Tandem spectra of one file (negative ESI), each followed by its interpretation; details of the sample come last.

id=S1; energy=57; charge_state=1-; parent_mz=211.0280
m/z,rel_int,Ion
80.9643,999,HO3S-
211.0279,965,C6H11O6S- precursor
79.9565,325,
//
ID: Likely formula C6H12O6S ([M-H]-, ion C6H11O6S-). (p = 0.96). It comes off at 2.4 min.
Ranked candidates for C6H12O6S [M-H]-: CC1OC(CS(=O)(=O)O)C(O)C1O (in silico), p=0.08 | CC1(C)OCC(C(O)S(=O)(=O)O)O1, p=0.04 | something else, p=0.88

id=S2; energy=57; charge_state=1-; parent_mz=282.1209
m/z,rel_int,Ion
282.1212,999,C11H16N5O4- precursor
127.0504,650,C5H7N2O2-
145.0603,217,C5H9N2O3-
264.1083,190,C11H14N5O3- loss of H2O
195.0336,178,
108.0553,143,C5H6N3-
96.8644,124,
//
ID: Likely formula C11H17N5O4 ([M-H]-, ion C11H16N5O4-). (p = 0.96). It comes off at 3.0 min.
Ranked candidates for C11H17N5O4 [M-H]-: Histidylglutamine, NC(=O)CCC(NC(=O)C(N)Cc1c[nH]cn1)C(=O)O, p=0.48 | something else, p=0.52

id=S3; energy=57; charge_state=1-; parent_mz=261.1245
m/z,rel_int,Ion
261.1246,999,C14H17N2O3- precursor
113.0713,274,C5H9N2O-
147.0445,88,C9H7O2-
114.0552,52,C5H8NO2-
//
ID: Ion formula C14H17N2O3-; adduct and structure open. (p = 0.99). It comes off at 2.3 min.

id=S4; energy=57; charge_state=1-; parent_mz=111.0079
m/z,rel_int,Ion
111.0079,999,C5H3O3- precursor
67.0180,250,C4H3O- loss of CO2
85.0288,41,
84.1178,40,
//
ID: Likely formula C5H4O3 ([M-H]-, ion C5H3O3-). (p = 0.92). It comes off at 2.7 min.
Ranked candidates for C5H4O3 [M-H]-: 3-Furoic acid, O=C(O)c1ccoc1, p=0.16 | something else, p=0.84

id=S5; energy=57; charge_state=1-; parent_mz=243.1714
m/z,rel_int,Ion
243.1714,999,C12H23N2O3- precursor
130.0867,236,C6H12NO2-
199.1815,139,C11H23N2O- loss of CO2
129.1024,27,C6H13N2O-
82.0652,23,C5H8N-
182.1544,18,C11H20NO- loss of CH3NO2
238.2721,13,
98.9694,13,
//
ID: Ion formula C12H23N2O3-; adduct and structure open. (p = 1.00). It comes off at 2.0 min.

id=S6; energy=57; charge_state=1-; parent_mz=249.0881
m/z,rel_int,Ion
219.0772,999,C11H11N2O3- loss of CH2O
113.0348,416,C4H5N2O2-
78.9180,250,
119.0494,245,C8H7O-
99.0190,157,C3H3N2O2-
111.0188,107,C4H3N2O2-
110.0113,57,
249.0874,55,C12H13N2O4- precursor
84.0082,50,C3H2NO2-
159.0560,40,C9H7N2O- loss of C3H6O3
//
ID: Ion formula C12H13N2O4-; adduct and structure open. (p = 0.99). It comes off at 1.4 min.

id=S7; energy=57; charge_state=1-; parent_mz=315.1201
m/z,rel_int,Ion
315.1202,999,C13H19N2O7- precursor
128.0345,525,C5H6NO3-
168.0663,310,C8H10NO3-
102.0551,246,C4H8NO2-
146.0446,142,C5H8NO4-
87.0079,129,C3H3O3-
186.0766,127,C8H12NO4-
271.1298,124,C12H19N2O5- loss of CO2
142.0871,94,C7H12NO2-
140.0587,74,
141.0662,73,C6H9N2O2-
124.0759,69,C7H10NO-
183.1142,33,C9H15N2O2-
139.0306,25,
//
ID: Ion formula C13H19N2O7-; adduct and structure open. (p = 1.00). It comes off at 2.1 min.

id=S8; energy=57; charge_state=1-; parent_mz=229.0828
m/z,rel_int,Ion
185.0563,999,C7H9N2O4- loss of C2H4O
141.0661,228,C6H9N2O2- loss of C3H4O3
125.0349,168,C5H5N2O2-
83.0243,98,C3H3N2O-
71.0128,75,C3H3O2-
229.0824,75,C9H13N2O5- precursor
113.0353,68,C4H5N2O2-
98.0602,47,C5H8NO-
110.0112,46,
//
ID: Likely formula C9H14N2O5 ([M-H]-, ion C9H13N2O5-). (p = 0.99). It comes off at 2.5 min.
Ranked candidates for C9H14N2O5 [M-H]-: CC(O)C1NC(=O)C(CCC(=O)O)NC1=O (in silico), p=0.22 | something else, p=0.78

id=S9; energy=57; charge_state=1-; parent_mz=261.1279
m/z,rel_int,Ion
261.1279,999,C11H21N2O3S- precursor
213.1244,180,C10H17N2O3- loss of CH4S
155.1182,120,C8H15N2O-
80.9642,96,HO3S-
169.1333,87,C9H17N2O- loss of C2H4O2S
148.0430,67,C5H10NO2S-
222.8417,21,
155.1304,18,
//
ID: Ion formula C11H21N2O3S-; adduct and structure open. (p = 1.00). It comes off at 2.2 min.

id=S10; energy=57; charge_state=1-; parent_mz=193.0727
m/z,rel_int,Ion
113.0348,999,C4H5N2O2- loss of C4H4N2
193.0726,675,C8H9N4O2- precursor
93.0448,375,C5H5N2-
67.0292,270,C3H3N2-
110.0109,165,
125.0349,158,C5H5N2O2- loss of C3H4N2
99.0192,133,C3H3N2O2- loss of C5H6N2
111.0193,105,C4H3N2O2- loss of C4H6N2
83.0242,102,C3H3N2O-
84.0081,77,C3H2NO2-
132.0560,49,C7H6N3- loss of CH3NO2
//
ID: Ion formula C8H9N4O2-; adduct and structure open. (p = 1.00). It comes off at 2.4 min.

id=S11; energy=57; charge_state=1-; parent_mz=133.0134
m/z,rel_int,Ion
115.0029,999,C4H3O4- loss of H2O
71.0129,645,C3H3O2- loss of CH2O3
133.0134,280,C4H5O5- precursor
72.9922,178,C2HO3- loss of C2H4O2
115.9197,107,
89.0235,88,C3H5O3- loss of CO2
//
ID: Ion formula C4H5O5-; adduct and structure open. (p = 1.00). It comes off at 2.6 min.

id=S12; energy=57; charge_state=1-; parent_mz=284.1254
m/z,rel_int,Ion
284.1255,999,C12H18N3O5- precursor
74.0238,458,C2H4NO2-
209.0927,268,C10H13N2O3- loss of C2H5NO2
240.1353,181,C11H18N3O3- loss of CO2
141.0666,125,C6H9N2O2-
//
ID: Ion formula C12H18N3O5-; adduct and structure open. (p = 0.98). It comes off at 2.4 min.

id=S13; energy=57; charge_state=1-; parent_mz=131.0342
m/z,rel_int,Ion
87.0443,999,C4H7O2- loss of CO2
131.0345,158,C5H7O4- precursor
113.0234,70,C5H5O3- loss of H2O
69.0333,68,C4H5O- loss of CH2O3
//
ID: Ion formula C5H7O4-; adduct and structure open. (p = 1.00). It comes off at 0.8 min.

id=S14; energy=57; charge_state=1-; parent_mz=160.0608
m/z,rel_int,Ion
160.0610,999,C6H10NO4- precursor
88.0393,968,C3H6NO2- loss of C3H4O2
116.0705,204,C5H10NO2- loss of CO2
62.9142,142,
//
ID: Likely formula C6H11NO4 ([M-H]-, ion C6H10NO4-). (p = 0.91). It comes off at 1.6 min.
Ranked candidates for C6H11NO4 [M-H]-: 3-(2-carboxyethylamino)propanoic acid, O=C(O)CCNCCC(=O)O, p=0.37 | something else, p=0.63

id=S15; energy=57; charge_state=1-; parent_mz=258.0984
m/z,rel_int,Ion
214.1085,999,C10H16NO4- loss of CO2
258.0977,584,C11H16NO6- precursor
128.0711,449,C6H10NO2-
170.1185,85,C9H16NO2- loss of C2O4
129.0548,57,C6H9O3-
221.8401,54,
84.0446,52,C4H6NO-
196.0978,48,C10H14NO3- loss of CH2O3
//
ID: Tentative composition C11H16NO6-. (p = 0.52). It comes off at 1.4 min.
Ranked candidates for C11H17NO6 [M-H]-: 2-(oxane-2-carbonylamino)pentanedioic acid, O=C(O)CCC(NC(=O)C1CCCCO1)C(=O)O, p=0.05 | O=C(O)CCC(C(=O)O)N1CCCCC1C(=O)O (in silico), p=0.04 | 2-[(2-methyloxolane-2-carbonyl)amino]pentanedioic acid, CC1(C(=O)NC(CCC(=O)O)C(=O)O)CCCO1, p=0.04 | something else, p=0.87

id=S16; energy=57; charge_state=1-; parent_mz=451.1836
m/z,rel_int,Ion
225.0875,999,C10H13N2O4-
152.0125,518,
102.8873,517,
124.0891,469,
//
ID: Ion formula C20H27N4O8-; adduct and structure open. This ion alone may not settle the call. (p = 0.97). It comes off at 1.4 min.

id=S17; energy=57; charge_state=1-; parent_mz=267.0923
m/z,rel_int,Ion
135.0305,999,C5H3N4O-
267.0934,351,C11H15N4O2S- precursor
139.0498,243,C6H7N2O2-
187.0533,240,C7H11N2O2S- loss of C4H4N2
219.0878,210,C10H11N4O2- loss of CH4S
67.0290,141,C3H3N2-
92.0242,131,C4H2N3-
151.0514,114,C7H7N2O2-
93.0448,76,C5H5N2-
149.9036,75,
106.9580,72,
242.0963,66,
53.0802,64,
//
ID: Tentative composition C11H15N4O2S-. (p = 0.58). It comes off at 2.1 min.
Ranked candidates for C11H16N4O2S [M-H]-: CSCCC1NC(=O)C(Cc2cnc[nH]2)NC1=O (in silico), p=0.14 | something else, p=0.86

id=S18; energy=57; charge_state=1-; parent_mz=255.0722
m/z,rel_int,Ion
75.0078,999,C2H3O3-
89.0234,135,C3H5O3-
59.0128,106,C2H3O2-
123.8619,101,
192.9867,91,
//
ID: Ion formula C8H15O9-; adduct and structure open. (p = 0.93). It comes off at 2.0 min.
Ranked candidates: 2,3,4,5,6,7,8-heptahydroxyoctanoic acid, O=C(O)C(O)C(O)C(O)C(O)C(O)C(O)CO as [M-H]-, p=0.08 | Gluconic acid, O=C(O)C(O)C(O)C(O)C(O)CO as [M+CH3COO]-, p=0.05 | something else, p=0.87

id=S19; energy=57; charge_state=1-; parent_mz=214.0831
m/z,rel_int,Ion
130.0867,999,C6H12NO2- loss of C2N2O2
184.0724,797,C7H10N3O3- loss of CH2O
113.0348,407,C4H5N2O2-
125.0350,367,C5H5N2O2- loss of C3H7NO2
196.0731,92,C8H10N3O3- loss of H2O
97.0397,92,C4H5N2O-
99.0188,91,C3H3N2O2-
84.0079,73,C3H2NO2-
87.8704,50,
//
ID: Tentative composition C8H12N3O4-. (p = 0.56). It comes off at 2.3 min.

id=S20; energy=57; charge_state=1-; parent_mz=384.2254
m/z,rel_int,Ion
384.2263,999,C17H30N5O5- precursor
185.0926,529,C8H13N2O3-
88.0393,258,C3H6NO2-
141.1025,147,C7H13N2O-
203.0250,103,
//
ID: Likely formula C17H31N5O5 ([M-H]-, ion C17H30N5O5-). (p = 0.96). It comes off at 3.0 min.
Ranked candidates for C17H31N5O5 [M-H]-: CC(NC(=O)C1CCCN1C(=O)C(C)NC(=O)C(N)CCCCN)C(=O)O (in silico), p=0.11 | CC(N)C(=O)NC(CCCCN)C(=O)N1CCCC1C(=O)NC(C)C(=O)O (in silico), p=0.04 | something else, p=0.85

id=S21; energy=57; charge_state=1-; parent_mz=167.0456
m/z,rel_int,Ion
123.0554,999,C6H7N2O- loss of CO2
80.0497,833,C5H6N- loss of C2HNO3
167.0478,197,
//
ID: Likely formula C7H8N2O3 ([M-H]-, ion C7H7N2O3-). (p = 0.98). It comes off at 0.5 min.

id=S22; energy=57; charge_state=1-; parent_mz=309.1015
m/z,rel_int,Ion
90.9850,999,C2H3O2S-
80.9644,891,HO3S-
309.1014,778,C12H21O7S- precursor
178.9653,497,C4H3O6S-
63.9616,473,
79.9564,171,
272.9794,122,
142.8863,84,
109.0971,84,
173.8642,84,
//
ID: Likely formula C12H22O7S ([M-H]-, ion C12H21O7S-). (p = 0.97). It comes off at 0.8 min.
Ranked candidates for C12H22O7S [M-H]-: 4-(2-ethylhexoxy)-4-oxo-2-sulfobutanoic acid, CCCCC(CC)COC(=O)CC(C(=O)O)S(=O)(=O)O, p=0.16 | 4-(2-ethylhexoxy)-4-oxo-3-sulfobutanoic acid, CCCCC(CC)COC(=O)C(CC(=O)O)S(=O)(=O)O, p=0.12 | 4-octoxy-4-oxo-3-sulfobutanoic acid, CCCCCCCCOC(=O)C(CC(=O)O)S(=O)(=O)O, p=0.08 | 4-octan-2-yloxy-4-oxo-3-sulfobutanoic acid, CCCCCCC(C)OC(=O)C(CC(=O)O)S(=O)(=O)O, p=0.05 | something else, p=0.59

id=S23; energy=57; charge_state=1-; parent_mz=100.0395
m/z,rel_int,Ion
100.0397,999,C4H6NO2- precursor
72.0445,697,C3H6NO- loss of CO
58.9246,430,
//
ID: Ion formula C4H6NO2-; adduct and structure open. May be an in-source fragment. (p = 0.93). It comes off at 1.0 min.

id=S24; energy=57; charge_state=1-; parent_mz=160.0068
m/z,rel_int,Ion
116.0168,999,C4H6NOS- loss of CO2
160.0073,135,C5H6NO3S- precursor
72.9743,122,C2HOS- loss of C3H5NO2
//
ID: Likely formula C5H7NO3S ([M-H]-, ion C5H6NO3S-). (p = 0.99). It comes off at 2.2 min.
Ranked candidates for C5H7NO3S [M-H]-: 5-oxothiomorpholine-3-carboxylic acid, O=C1CSCC(C(=O)O)N1, p=0.14 | 3-sulfanylidenemorpholine-2-carboxylic acid, O=C(O)C1OCCNC1=S, p=0.03 | something else, p=0.83

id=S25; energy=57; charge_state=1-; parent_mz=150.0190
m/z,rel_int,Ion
150.0187,999,C7H4NO3- precursor
123.0079,978,
108.0448,232,
95.0128,111,C5H3O2- loss of C2HNO
109.0163,72,
94.0291,64,C5H4NO- loss of C2O2
107.0370,62,
122.0319,45,
//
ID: Tentative composition C7H4NO3-. (p = 0.52). It comes off at 0.4 min.
Ranked candidates for C7H5NO3 [M-H]-: N-(3,6-dioxocyclohexa-1,4-dien-1-yl)formamide, O=CNC1=CC(=O)C=CC1=O, p=0.07 | 1,3-benzoxazole-4,7-diol, Oc1ccc(O)c2ocnc12, p=0.06 | O=CNC1=CC(=O)C(=O)C=C1 (in silico), p=0.05 | 1,3-benzoxazole-6,7-diol, Oc1ccc2ncoc2c1O, p=0.03 | something else, p=0.79

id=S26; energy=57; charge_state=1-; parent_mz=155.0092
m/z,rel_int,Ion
111.0192,999,C4H3N2O2- loss of CO2
//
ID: Likely formula C5H4N2O4 ([M-H]-, ion C5H3N2O4-). (p = 0.99). It comes off at 2.5 min.
Ranked candidates for C5H4N2O4 [M-H]-: Orotic acid, O=C(O)c1cc(O)nc(O)n1, p=0.33 | something else, p=0.67

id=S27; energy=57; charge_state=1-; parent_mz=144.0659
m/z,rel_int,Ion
144.0659,999,C6H10NO3- precursor
88.0395,717,C3H6NO2- loss of C3H4O
100.0757,232,C5H10NO- loss of CO2
//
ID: Likely formula C6H11NO3 ([M-H]-, ion C6H10NO3-). (p = 0.98). It comes off at 0.9 min.
Ranked candidates for C6H11NO3 [M-H]-: N-Propionylalanine, CCC(=O)NC(C)C(=O)O, p=0.43 | 4-acetamidobutanoate, CC(=O)NCCCC(=O)O, p=0.03 | something else, p=0.54

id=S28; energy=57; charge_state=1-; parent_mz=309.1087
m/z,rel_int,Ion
263.1013,999,C13H15N2O4- loss of CH2O2
241.1184,684,
219.0763,493,C11H11N2O3- loss of C3H6O3
80.9639,367,
119.0491,321,C8H7O-
181.0974,239,C9H13N2O2-
111.0196,233,C4H3N2O2-
107.9453,231,
235.1035,214,
//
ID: Ion formula C14H17N2O6-; adduct and structure open. (p = 0.97). It comes off at 0.9 min.

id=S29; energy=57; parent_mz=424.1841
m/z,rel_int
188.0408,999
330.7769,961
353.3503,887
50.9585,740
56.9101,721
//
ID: Unassigned. It comes off at 2.2 min.

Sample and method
Instrument: Thermo Q Exactive HF hybrid Orbitrap
Run type: medium control
Treatment: Metoclopramidehydrochloride
Dose: 20 µM
Material: bacterial growth medium
Medium: Brain Heart Infusion
Sample: sample source: bacterial growth media
Project: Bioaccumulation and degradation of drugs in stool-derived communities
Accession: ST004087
